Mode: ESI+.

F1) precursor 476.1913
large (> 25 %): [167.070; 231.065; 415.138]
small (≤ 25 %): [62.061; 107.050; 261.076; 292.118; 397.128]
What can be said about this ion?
Fragments: 415.138 C22H23O8+, 292.118 C15H18NO5+, 261.076 C14H13O5+, 231.065 C13H11O4+, 167.070 C9H11O3+, 62.061 C2H8NO+. The ion is C24H30NO9+. (p = 0.97). Retention time: 4.3 min.

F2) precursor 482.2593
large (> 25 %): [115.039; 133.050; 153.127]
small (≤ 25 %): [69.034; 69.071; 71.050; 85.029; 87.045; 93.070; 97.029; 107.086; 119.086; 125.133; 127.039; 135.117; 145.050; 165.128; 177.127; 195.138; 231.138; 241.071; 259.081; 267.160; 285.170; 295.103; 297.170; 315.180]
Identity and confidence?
Main product ions: 153.127 C10H17O+, 135.117 C10H15+, 133.050 C5H9O4+, 115.039 C5H7O3+, 97.029 C5H5O2+, 87.045 C4H7O2+. C21H40NO11+; most likely C21H36O11 as [M+NH4]+. No structure assigned. (p = 0.99). Retention time: 4.3 min.

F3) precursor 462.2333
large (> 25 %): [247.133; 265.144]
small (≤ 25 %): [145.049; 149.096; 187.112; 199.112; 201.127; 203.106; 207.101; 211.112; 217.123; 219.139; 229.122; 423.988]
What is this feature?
Fragments: 265.144 C15H21O4+, 247.133 C15H19O3+. C21H36NO10+; most likely C21H32O10 as [M+NH4]+. No structure assigned. Class: Prenol lipids. (p = 0.92). Retention time: 4.3 min.
Candidates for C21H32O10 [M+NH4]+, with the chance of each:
dihydrophaseic acid 4-O-glucoside, CC(C=CC1(O)C2(C)COC1(C)CC(OC1OC(CO)C(O)C(O)C1O)C2)=CC(=O)O (42%)
CC1C2(OC3OC(CO)C(O)C(O)C3O)CC34CC(=O)OC3(CC(O)C4C)C1(C)CO2 (11%)
other (47%)

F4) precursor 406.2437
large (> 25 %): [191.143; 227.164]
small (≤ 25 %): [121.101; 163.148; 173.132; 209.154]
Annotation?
Assigned ions: 227.164 C13H23O3+, 209.154 C13H21O2+, 191.143 C13H19O+, 121.101 C9H13+. C19H36NO8+; most likely C19H32O8 as [M+NH4]+. No structure assigned. (p = 0.99). Retention time: 4.4 min.

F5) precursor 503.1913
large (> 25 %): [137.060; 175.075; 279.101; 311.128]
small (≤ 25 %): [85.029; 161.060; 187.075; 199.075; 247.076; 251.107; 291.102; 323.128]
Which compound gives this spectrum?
Fragment formulas: 311.128 C19H19O4+, 175.075 C11H11O2+, 137.060 C8H9O2+. The ion is C26H31O10+. (p = 1.00). Retention time: 4.4 min.

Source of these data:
Organism or sample type: Bauhinia tomentosa
Acquired on: Orbitrap Fusion
Preparation in this study: Methanolic extracts of plant tissue analysed on an Orbitrap Fusion mass spectrometer.
This injection: method: Orbitrap Fusion; material: seed; extract: methanol
Data set: Moroidin producing plant extracts
Keywords: moroidin
